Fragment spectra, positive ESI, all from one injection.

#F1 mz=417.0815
135.045:4 | 139.038:9 C7H7O3+ | 145.063:3 | 150.029:4 | 151.038:5 C8H7O3+ | 153.018:100 C7H5O4+ | 154.022:11 | 159.045:5 | 161.060:5 C10H9O2+ | 163.039:13 C9H7O3+ | 173.059:3 | 177.053:6 C10H9O3+ | 191.030:3 | 191.071:10 | 201.055:16 C12H9O3+ | 202.060:7 | 203.031:3 | 205.048:5 | 219.064:10 C12H11O4+ (C8H6O6 lost) | 221.042:4 | 229.048:13 C13H9O4+ (C7H8O6 lost) | 247.059:31 C13H11O5+ (C7H6O5 lost)
ID: Ion formula C20H17O10+; adduct and structure open. Estimated probability 0.99. Observed at 3.6 min.

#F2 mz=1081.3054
147.043:100 C9H7O2+ | 148.048:11 | 165.053:7 C9H9O3+ | 287.056:5 C15H11O6+ | 291.087:11 | 303.049:50 C15H11O7+ | 309.095:27 C15H17O7+ | 310.100:11 | 311.082:13 | 471.153:5 C14H31O17+ | 769.267:8 C39H45O16+
ID: Ion C48H57O28+, likely [M+H]+ of C48H56O28; structure open. Likely class: Flavonoids. Estimated probability 0.93. Observed at 4.3 min.
Ranked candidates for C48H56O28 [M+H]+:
5% CC1OC(Oc2cc(O)c3c(=O)c(OC4OC(CO)C(O)C(O)C4OC4OC(CO)C(O)C(O)C4OC4OC(COC(=O)C=Cc5ccc(O)cc5)C(O)C(O)C4O)c(-c4ccc(O)c(O)c4)oc3c2)C(O)C(O)C1O (in silico)
3% CC1OC(OCC2OC(Oc3c(-c4ccc(O)c(O)c4)oc4cc(OC5OC(CO)C(O)C(O)C5O)cc(O)c4c3=O)C(OC3OC(COC(=O)C=Cc4ccc(O)cc4)C(O)C(O)C3O)C(O)C2O)C(O)C(O)C1O
3% CC1OC(Oc2cc(O)c3c(=O)c(OC4OC(CO)C(O)C(O)C4OC4OC(COC(=O)C=Cc5ccc(O)cc5)C(O)C(O)C4OC4OC(CO)C(O)C(O)C4O)c(-c4ccc(O)c(O)c4)oc3c2)C(O)C(O)C1O (in silico)
89% none of these

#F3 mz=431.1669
139.038:5 C7H7O3+ | 189.051:8 C9H10NaO3+ | 219.064:8 C12H11O4+ | 232.070:26 C11H13NaO4+• | 234.087:100 | 235.088:11 | 429.115:4 | 429.150:7 | 431.168:38 C21H28NaO8+ precursor
ID: Ion C21H28NaO8+, likely [M+Na]+ of C21H28O8; structure open. Estimated probability 0.97. Observed at 4.1 min.
Ranked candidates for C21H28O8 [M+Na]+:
46% COc1cc(C(O)C(CO)Oc2c(OC)cc(CCCO)cc2OC)ccc1O
6% COc1ccc(C(O)C(CO)Oc2c(OC)cc(C(C)O)cc2OC)cc1OC
48% none of these

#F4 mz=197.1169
79.055:4 C6H7+ (C5H10O3 lost) | 91.054:28 C7H7+ (C4H10O3 lost) | 93.070:13 C7H9+ (C4H8O3 lost) | 95.049:6 C6H7O+ (C5H10O2 lost) | 105.070:55 C8H9+ (C3H8O3 lost) | 106.074:4 | 107.085:34 C8H11+ (C3H6O3 lost) | 109.100:3 C8H13+ (C3H4O3 lost) | 110.071:6 | 115.053:3 | 117.069:6 C9H9+ (C2H8O3 lost) | 118.078:7 | 119.051:5 | 119.084:8 C9H11+ (C2H6O3 lost) | 121.064:4 C8H9O+ (C3H8O2 lost) | 123.042:7 | 123.116:3 C9H15+ (C2H2O3 lost) | 128.062:3 | 131.049:5 C9H7O+ (C2H10O2 lost) | 131.084:7 C10H11+ (CH6O3 lost) | 133.065:3 C9H9O+ (C2H8O2 lost) | 133.101:100 C10H13+ (CH2O2 + H2O lost) | 134.105:6 | 135.080:5 C9H11O+ (C2H6O2 lost) | 135.116:11 C10H15+ (CH2O3 lost) | 137.095:4 C9H13O+ (C2H4O2 lost) | 138.066:25 | 146.072:7 | 151.110:4 | 161.095:25 C11H13O+ (2 H2O lost) | 179.106:34 C11H15O2+ (H2O lost) | 195.088:7 | 197.117:4 C11H17O3+ precursor
ID: [M+H]+, C11H16O3, CC1(C)CC(O)CC2(C)OC(=O)C=C12, Loliolide [level 2]. Belongs to Organoheterocyclic compounds > Benzofurans. Observed at 3.7 min.

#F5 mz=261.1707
103.054:18 C8H7+ (C6H14N4O lost) | 114.102:5 C5H12N3+ (C9H9NO lost) | 131.048:100 C9H7O+ (C5H14N4 lost) | 132.051:6 | 201.138:5 C13H17N2+ (CH4N2O lost) | 202.122:12 C13H16NO+ (CH5N3 lost) | 261.170:3 C14H21N4O+ precursor
ID: Ion C14H21N4O+, likely [M+H]+ of C14H20N4O; structure open. Likely class: Cinnamic acids and derivatives. Estimated probability 0.98. Observed at 3.7 min.
Ranked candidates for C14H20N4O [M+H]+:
23% N-[4-(diaminomethylideneamino)butyl]-3-phenylprop-2-enamide, N=C(N)NCCCCNC(=O)C=Cc1ccccc1 (in silico)
77% none of these

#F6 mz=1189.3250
287.054:100 C15H11O6+ | 288.059:17 | 289.063:3 | 449.108:14 C21H21O11+ | 450.109:4 | 595.167:4
ID: Ion formula C54H61O30+; adduct and structure open. Likely class: Flavonoids. Estimated probability 0.99. Observed at 3.9 min.
Ranked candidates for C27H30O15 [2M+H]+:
18% kaempferol-3-O-rutinoside, CC1OC(OCC2OC(Oc3c(-c4ccc(O)cc4)oc4cc(O)cc(O)c4c3=O)C(O)C(O)C2O)C(O)C(O)C1O
5% Kaempferol-7-O-neohesperidoside, CC1OC(OC2C(Oc3c(-c4ccc(O)cc4)oc4cc(O)cc(O)c4c3=O)OC(CO)C(O)C2O)C(O)C(O)C1O
4% kaempferol 3-O-rhamnoside-7-O-glucoside, CC1OC(Oc2c(-c3ccc(O)cc3)oc3cc(OC4OC(CO)C(O)C(O)C4O)cc(O)c3c2=O)C(O)C(O)C1O
4% Kaempferol 7-O-rutinoside, CC1OC(OCC2OC(Oc3cc(O)c4c(=O)c(O)c(-c5ccc(O)cc5)oc4c3)C(O)C(O)C2O)C(O)C(O)C1O
3% Kaempferol-3-O-glucoside-3''-rhamnoside, CC1OC(OC2C(O)C(CO)OC(Oc3c(-c4ccc(O)cc4)oc4cc(O)cc(O)c4c3=O)C2O)C(O)C(O)C1O
66% none of these

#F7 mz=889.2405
129.054:4 C6H9O3+ | 147.043:100 C9H7O2+ | 148.047:10 | 165.054:9 C9H9O3+ | 291.086:12 C15H15O6+ | 303.049:44 C15H11O7+ | 304.053:8 | 309.096:40 C15H17O7+ | 310.100:7
ID: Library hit: camelliquercetiside C; C41H44O22; [M+H]+; CC1OC(OCC2OC(Oc3c(-c4ccc(O)c(O)c4)oc4cc(O)cc(O)c4c3=O)C(OC(=O)C=Cc3ccc(O)cc3)C(OC3OCC(O)C(O)C3O)C2O)C(O)C(O)C1O. Stereochemistry is not determined. Observed at 4.5 min.

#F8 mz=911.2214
85.029:5 C4H5O2+ | 129.055:3 | 147.044:50 C9H7O2+ | 148.046:5 | 163.037:4 | 165.055:5 C9H9O3+ | 229.067:3 | 291.089:7 | 309.095:14 | 313.070:7 C17H13O6+ | 339.122:4 C20H19O5+ | 389.064:4 | 445.131:5 | 459.125:5 | 464.099:9 | 609.179:100 | 610.183:25 | 611.182:5 | 781.127:5 | 795.147:9 | 796.142:3 | 911.223:64 C41H44NaO22+ precursor
ID: camelliquercetiside C, CC1OC(OCC2OC(Oc3c(-c4ccc(O)c(O)c4)oc4cc(O)cc(O)c4c3=O)C(OC(=O)C=Cc3ccc(O)cc3)C(OC3OCC(O)C(O)C3O)C2O)C(O)C(O)C1O or a close isomer (C41H44O22, [M+Na]+). Likely class: Flavonoids. Estimated probability 0.91. Observed at 4.5 min.
Ranked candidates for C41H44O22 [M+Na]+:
18% camelliquercetiside C, CC1OC(OCC2OC(Oc3c(-c4ccc(O)c(O)c4)oc4cc(O)cc(O)c4c3=O)C(OC(=O)C=Cc3ccc(O)cc3)C(OC3OCC(O)C(O)C3O)C2O)C(O)C(O)C1O
3% CC1OC(OCC2OC(Oc3c(-c4ccc(O)c(O)c4)oc4cc(O)cc(O)c4c3=O)C(OC(=O)C=Cc3ccc(O)cc3)C(O)C2O)C(O)C(OC2OCC(O)C(O)C2O)C1O (in silico)
79% none of these

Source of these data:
Source given for the study: food metagenome
MS platform: maXis
Method: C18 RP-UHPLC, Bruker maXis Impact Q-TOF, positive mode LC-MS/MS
Extract: ethanol
Material: food and beverage
Study: Global Foodomics dataset 3500
